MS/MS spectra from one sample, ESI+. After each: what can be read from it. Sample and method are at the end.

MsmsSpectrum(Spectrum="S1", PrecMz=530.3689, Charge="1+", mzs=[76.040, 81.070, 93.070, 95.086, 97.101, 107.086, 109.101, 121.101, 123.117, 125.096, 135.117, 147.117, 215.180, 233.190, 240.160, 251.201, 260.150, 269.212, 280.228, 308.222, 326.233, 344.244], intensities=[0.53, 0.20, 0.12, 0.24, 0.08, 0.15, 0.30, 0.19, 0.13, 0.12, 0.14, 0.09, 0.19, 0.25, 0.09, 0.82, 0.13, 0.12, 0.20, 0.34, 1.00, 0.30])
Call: C28H52NO8+; most likely C28H51NO8 as [M+H]+. No structure assigned. Class: Carboxylic acids and derivatives. Estimated probability 0.96. Observed at 10.3 min.
Fragment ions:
  76.040 C2H6NO2+
  81.070 C6H9+
  93.070 C7H9+
  95.086 C7H11+
  97.101 C7H13+
  107.086 C8H11+
  109.101 C8H13+
  121.101 C9H13+
  123.117 C9H15+
  125.096 C8H13O+
  135.117 C10H15+
  147.117 C11H15+
  215.180 C16H23+
  233.190 C16H25O+
  240.160 C13H22NO3+
  251.201 C16H27O2+
  260.150 C12H22NO5+
  269.212 C16H29O3+
  280.228 C17H30NO2+
  308.222 C18H30NO3+
  326.233 C18H32NO4+
  344.244 C18H34NO5+ (C10H18O3 lost)

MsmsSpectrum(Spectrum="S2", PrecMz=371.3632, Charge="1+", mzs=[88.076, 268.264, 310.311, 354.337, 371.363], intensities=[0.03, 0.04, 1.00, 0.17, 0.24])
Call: C22H47N2O2+; most likely C22H46N2O2 as [M+H]+. No structure assigned. Estimated probability 0.98. Observed at 10.6 min.
Fragment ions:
  268.264 C17H34NO+ (C5H13NO lost)
  310.311 C20H40NO+ (C2H7NO lost)
  354.337 C22H44NO2+ (NH3 lost)
  371.363 precursor
Chance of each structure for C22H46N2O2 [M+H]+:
  N-[2-(2-hydroxyethylamino)ethyl]octadecanamide, CCCCCCCCCCCCCCCCCC(=O)NCCNCCO: 43%
  N-(2-aminoethyl)-N-(2-hydroxyethyl)octadecanamide, CCCCCCCCCCCCCCCCCC(=O)N(CCN)CCO: 16%
  none of these: 41%

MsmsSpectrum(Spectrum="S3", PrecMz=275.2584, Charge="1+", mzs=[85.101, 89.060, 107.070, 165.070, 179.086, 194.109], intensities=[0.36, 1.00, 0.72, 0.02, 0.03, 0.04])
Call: C16H35O3+; most likely C16H34O3 as [M+H]+. No structure assigned. Class: Organooxygen compounds. Estimated probability 0.99. Observed at 10.9 min.
Fragment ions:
  85.101 C6H13+ (C10H22O3 lost)
  107.070 C4H11O3+ (C12H24 lost)
Chance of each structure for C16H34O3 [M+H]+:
  2-(2-dodecoxyethoxy)ethanol, CCCCCCCCCCCCOCCOCCO: 55%
  none of these: 45%

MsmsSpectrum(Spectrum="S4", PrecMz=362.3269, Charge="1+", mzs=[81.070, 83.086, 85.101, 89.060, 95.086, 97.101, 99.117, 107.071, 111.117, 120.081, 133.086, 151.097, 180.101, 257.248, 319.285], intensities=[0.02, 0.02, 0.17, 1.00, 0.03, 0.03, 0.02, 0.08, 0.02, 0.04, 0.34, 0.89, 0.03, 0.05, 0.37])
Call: The ion is C20H44NO4+. Class: Organooxygen compounds. Estimated probability 0.98. Observed at 10.9 min.
Fragment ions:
  85.101 C6H13+
  107.071 C4H11O3+
  120.081 C8H10N+
  151.097 C6H15O4+
  257.248 C16H33O2+ (C4H11NO2 lost)
  319.285 C18H39O4+ (C2H5N lost)

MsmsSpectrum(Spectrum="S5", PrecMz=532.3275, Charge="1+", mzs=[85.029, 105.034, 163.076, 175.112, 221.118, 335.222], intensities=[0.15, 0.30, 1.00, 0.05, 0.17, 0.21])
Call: The ion is C30H46NO7+. Estimated probability 0.98. Observed at 11.0 min.
Fragment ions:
  85.029 C4H5O2+
  105.034 C7H5O+
  163.076 C10H11O2+
  175.112 C12H15O+
  221.118 C13H17O3+
  335.222 C20H31O4+ (C10H15NO3 lost)

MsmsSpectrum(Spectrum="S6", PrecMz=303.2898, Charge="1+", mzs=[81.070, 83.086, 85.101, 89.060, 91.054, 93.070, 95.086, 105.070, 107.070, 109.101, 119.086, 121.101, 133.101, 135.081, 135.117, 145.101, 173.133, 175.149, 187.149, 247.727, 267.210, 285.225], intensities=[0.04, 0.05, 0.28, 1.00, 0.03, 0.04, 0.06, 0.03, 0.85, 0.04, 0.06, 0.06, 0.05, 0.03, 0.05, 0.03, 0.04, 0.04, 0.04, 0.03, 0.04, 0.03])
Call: C18H39O3+; most likely C18H38O3 as [M+H]+. No structure assigned. Estimated probability 0.95. Observed at 11.4 min.
Fragment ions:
  81.070 C6H9+
  83.086 C6H11+
  85.101 C6H13+
  95.086 C7H11+
  107.070 C4H11O3+ (C14H28 lost)
  121.101 C9H13+ (C9H26O3 lost)
  135.117 C10H15+ (C8H24O3 lost)
Chance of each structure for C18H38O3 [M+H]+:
  2-(2-tetradecoxyethoxy)ethanol, CCCCCCCCCCCCCCOCCOCCO: 31%
  none of these: 69%

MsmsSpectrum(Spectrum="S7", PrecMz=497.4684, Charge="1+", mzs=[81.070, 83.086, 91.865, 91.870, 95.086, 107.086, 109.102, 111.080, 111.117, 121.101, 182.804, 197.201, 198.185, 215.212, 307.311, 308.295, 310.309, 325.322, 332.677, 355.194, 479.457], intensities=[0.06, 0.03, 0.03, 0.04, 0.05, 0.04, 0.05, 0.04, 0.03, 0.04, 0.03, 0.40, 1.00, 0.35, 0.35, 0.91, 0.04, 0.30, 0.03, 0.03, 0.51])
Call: C30H61N2O3+; most likely C30H60N2O3 as [M+H]+. No structure assigned. Class: Fatty Acyls. Estimated probability 0.97. Observed at 11.5 min.
Fragment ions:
  81.070 C6H9+
  95.086 C7H11+
  109.102 C8H13+
  121.101 C9H13+
  197.201 C12H25N2+
  198.185 C12H24NO+
  215.212 C12H27N2O+
  307.311 C20H39N2+ (C10H22O3 lost)
  308.295 C20H38NO+ (C10H23NO2 lost)
  325.322 C20H41N2O+ (C10H20O2 lost)
  479.457 C30H59N2O2+ (H2O lost)
Chance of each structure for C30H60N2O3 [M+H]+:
  N-[2-(decanoylamino)ethyl]-12-hydroxyoctadecanamide, CCCCCCCCCC(=O)NCCNC(=O)CCCCCCCCCCC(O)CCCCCC: 48%
  none of these: 52%

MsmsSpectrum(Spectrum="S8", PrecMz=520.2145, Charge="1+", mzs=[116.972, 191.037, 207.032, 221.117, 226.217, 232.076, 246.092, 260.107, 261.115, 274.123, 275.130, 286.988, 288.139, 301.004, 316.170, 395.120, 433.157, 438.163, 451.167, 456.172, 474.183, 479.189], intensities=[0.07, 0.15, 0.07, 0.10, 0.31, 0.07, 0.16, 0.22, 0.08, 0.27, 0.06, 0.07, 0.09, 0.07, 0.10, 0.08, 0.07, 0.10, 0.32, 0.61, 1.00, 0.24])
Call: No annotation. Observed at 11.6 min.

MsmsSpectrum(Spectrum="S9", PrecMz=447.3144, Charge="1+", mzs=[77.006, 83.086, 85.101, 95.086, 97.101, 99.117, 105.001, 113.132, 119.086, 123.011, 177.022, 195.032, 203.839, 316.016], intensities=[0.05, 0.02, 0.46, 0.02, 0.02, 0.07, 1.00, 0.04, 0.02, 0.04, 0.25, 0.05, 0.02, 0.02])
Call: C24H47O5S+; most likely C24H46O5S as [M+H]+. No structure assigned. Estimated probability 0.98. Observed at 11.7 min.
Fragment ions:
  77.006 C2H5OS+
  85.101 C6H13+
  99.117 C7H15+
  105.001 C3H5O2S+
  177.022 C6H9O4S+
  195.032 C6H11O5S+

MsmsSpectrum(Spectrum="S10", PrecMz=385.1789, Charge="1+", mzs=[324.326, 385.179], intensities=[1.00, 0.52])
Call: No confident match or formula. Observed at 11.7 min.

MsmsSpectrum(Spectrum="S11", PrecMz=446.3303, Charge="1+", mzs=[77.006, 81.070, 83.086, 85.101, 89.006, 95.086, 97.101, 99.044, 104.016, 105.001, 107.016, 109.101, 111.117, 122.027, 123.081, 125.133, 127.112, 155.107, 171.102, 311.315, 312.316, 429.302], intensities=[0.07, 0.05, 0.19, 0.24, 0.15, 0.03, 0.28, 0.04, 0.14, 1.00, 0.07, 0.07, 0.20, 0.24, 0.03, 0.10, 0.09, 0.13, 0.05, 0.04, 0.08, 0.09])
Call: The ion is C24H48NO4S+. Class: Carboxylic acids and derivatives. Estimated probability 0.96. Observed at 11.7 min.
Fragment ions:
  77.006 C2H5OS+
  81.070 C6H9+
  83.086 C6H11+
  85.101 C6H13+
  89.006 C3H5OS+
  97.101 C7H13+
  104.016 C3H6NOS+
  105.001 C3H5O2S+
  107.016 C3H7O2S+
  109.101 C8H13+
  111.117 C8H15+
  122.027 C3H8NO2S+
  125.133 C9H17+
  127.112 C8H15O+
  155.107 C9H15O2+
  171.102 C9H15O3+

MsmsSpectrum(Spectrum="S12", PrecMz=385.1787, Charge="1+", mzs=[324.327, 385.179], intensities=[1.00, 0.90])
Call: Not annotated. Observed at 11.8 min.

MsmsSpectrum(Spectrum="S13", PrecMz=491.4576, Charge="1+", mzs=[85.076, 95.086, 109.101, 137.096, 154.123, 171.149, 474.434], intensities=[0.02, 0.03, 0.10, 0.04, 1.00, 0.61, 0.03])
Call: The ion is C31H59N2O2+. Estimated probability 0.98. Observed at 12.0 min.
Fragment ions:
  109.101 C8H13+
  154.123 C9H16NO+
  171.149 C9H19N2O+

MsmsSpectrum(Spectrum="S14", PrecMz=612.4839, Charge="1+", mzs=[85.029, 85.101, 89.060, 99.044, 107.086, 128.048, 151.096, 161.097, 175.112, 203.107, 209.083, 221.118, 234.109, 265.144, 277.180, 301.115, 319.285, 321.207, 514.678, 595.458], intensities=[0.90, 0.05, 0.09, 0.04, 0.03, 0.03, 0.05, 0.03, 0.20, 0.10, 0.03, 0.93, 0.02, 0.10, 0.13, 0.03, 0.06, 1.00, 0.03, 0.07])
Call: C35H66NO7+; most likely C35H62O7 as [M+NH4]+. No structure assigned. Estimated probability 0.81. Observed at 12.2 min.
Fragment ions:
  85.029 C4H5O2+
  85.101 C6H13+
  151.096 C6H15O4+
  175.112 C12H15O+
  203.107 C13H15O2+
  221.118 C13H17O3+
  265.144 C15H21O4+
  277.180 C17H25O3+
  319.285 C18H39O4+
  321.207 C19H29O4+
  595.458 C35H63O7+ (NH3 lost)

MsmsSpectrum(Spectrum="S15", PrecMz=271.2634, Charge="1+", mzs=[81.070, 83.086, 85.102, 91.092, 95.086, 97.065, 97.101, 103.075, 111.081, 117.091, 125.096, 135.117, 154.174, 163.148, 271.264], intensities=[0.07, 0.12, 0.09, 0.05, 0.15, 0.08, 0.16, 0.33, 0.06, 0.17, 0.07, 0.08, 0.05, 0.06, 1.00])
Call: C17H35O2+; most likely C17H34O2 as [M+H]+. No structure assigned. Estimated probability 0.96. Observed at 12.2 min.
Fragment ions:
  81.070 C6H9+ (C11H26O2 lost)
  83.086 C6H11+ (C11H24O2 lost)
  85.102 C6H13+ (C11H22O2 lost)
  95.086 C7H11+ (C10H24O2 lost)
  97.065 C6H9O+ (C11H26O lost)
  97.101 C7H13+ (C10H22O2 lost)
  103.075 C5H11O2+ (C12H24 lost)
  111.081 C7H11O+ (C10H24O lost)
  117.091 C6H13O2+ (C11H22 lost)
  125.096 C8H13O+ (C9H22O lost)
  135.117 C10H15+ (C7H20O2 lost)
  271.264 precursor

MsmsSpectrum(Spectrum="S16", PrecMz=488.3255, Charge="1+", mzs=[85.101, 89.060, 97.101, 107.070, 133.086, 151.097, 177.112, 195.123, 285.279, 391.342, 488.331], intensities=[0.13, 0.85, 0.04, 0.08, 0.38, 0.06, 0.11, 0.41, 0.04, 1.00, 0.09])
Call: C22H50NO8S+; most likely C22H46O8S as [M+NH4]+. No structure assigned. Class: Organic sulfuric acids and derivatives. Estimated probability 0.98. Observed at 12.4 min.
Fragment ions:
  85.101 C6H13+
  89.060 C4H9O2+
  97.101 C7H13+
  107.070 C4H11O3+
  133.086 C6H13O3+
  151.097 C6H15O4+
  177.112 C8H17O4+
  195.123 C8H19O5+
  391.342 C22H47O5+ (H3NO3S lost)
  488.331 precursor
Chance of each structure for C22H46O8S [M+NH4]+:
  CCCCCCCCCCCCCCOCCOCCOCCOCCOS(=O)(=O)O: 58%
  none of these: 42%

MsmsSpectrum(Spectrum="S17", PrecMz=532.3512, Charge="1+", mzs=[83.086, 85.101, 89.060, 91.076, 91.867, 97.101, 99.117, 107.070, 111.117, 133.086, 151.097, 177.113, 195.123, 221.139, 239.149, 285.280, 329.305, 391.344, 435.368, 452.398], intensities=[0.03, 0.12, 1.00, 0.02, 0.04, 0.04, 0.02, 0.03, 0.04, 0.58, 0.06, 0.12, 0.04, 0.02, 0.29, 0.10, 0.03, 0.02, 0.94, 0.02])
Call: C24H54NO9S+; most likely C24H50O9S as [M+NH4]+. No structure assigned. Class: Organic sulfuric acids and derivatives. Estimated probability 0.98. Observed at 12.5 min.
Fragment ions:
  85.101 C6H13+
  89.060 C4H9O2+
  111.117 C8H15+
  133.086 C6H13O3+
  151.097 C6H15O4+
  177.113 C8H17O4+
  195.123 C8H19O5+
  239.149 C10H23O6+
  285.280 C18H37O2+
  435.368 C24H51O6+ (H3NO3S lost)
Chance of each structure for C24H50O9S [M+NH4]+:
  CCCCCCCCCCCCCCOCCOCCOCCOCCOCCOS(=O)(=O)O: 30%
  none of these: 70%

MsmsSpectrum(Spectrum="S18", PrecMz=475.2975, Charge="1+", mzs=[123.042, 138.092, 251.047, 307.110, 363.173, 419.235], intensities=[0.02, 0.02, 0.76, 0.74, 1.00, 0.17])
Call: C28H44O4P+; most likely C28H43O4P as [M+H]+. No structure assigned. Class: Organic phosphoric acids and derivatives. Estimated probability 0.99. Observed at 12.8 min.
Fragment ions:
  251.047 C12H12O4P+
  307.110 C16H20O4P+ (C12H24 lost)
  363.173 C20H28O4P+ (C8H16 lost)
  419.235 C24H36O4P+ (C4H8 lost)
Chance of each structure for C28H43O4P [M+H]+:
  bis(2,4-ditert-butylphenyl) hydrogen phosphate, CC(C)(C)c1ccc(OP(=O)(O)Oc2ccc(C(C)(C)C)cc2C(C)(C)C)c(C(C)(C)C)c1: 41%
  none of these: 59%

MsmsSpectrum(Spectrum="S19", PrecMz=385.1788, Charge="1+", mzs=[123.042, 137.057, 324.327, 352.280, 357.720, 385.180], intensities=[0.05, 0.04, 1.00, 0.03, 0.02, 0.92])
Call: No annotation. Observed at 13.0 min.

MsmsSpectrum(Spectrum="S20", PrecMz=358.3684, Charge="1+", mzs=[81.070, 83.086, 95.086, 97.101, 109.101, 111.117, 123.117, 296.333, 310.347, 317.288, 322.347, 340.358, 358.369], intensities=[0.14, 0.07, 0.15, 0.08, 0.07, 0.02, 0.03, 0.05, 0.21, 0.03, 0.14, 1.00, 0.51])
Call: C22H48NO2+; most likely C22H47NO2 as [M+H]+. No structure assigned. Estimated probability 0.98. Observed at 13.1 min.
Fragment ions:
  81.070 C6H9+
  83.086 C6H11+
  95.086 C7H11+
  97.101 C7H13+
  109.101 C8H13+
  296.333 C20H42N+ (C2H6O2 lost)
  310.347 C21H44N+ (CH4O2 lost)
  322.347 C22H44N+ (2 H2O lost)
  340.358 C22H46NO+ (H2O lost)
  358.369 precursor

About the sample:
Mass spectrometer: Q Exactive
Run type: blank
Method: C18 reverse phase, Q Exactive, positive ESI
Study: Lab ETNP 2017 and 2018
Tags: DOM, marine metabolomes
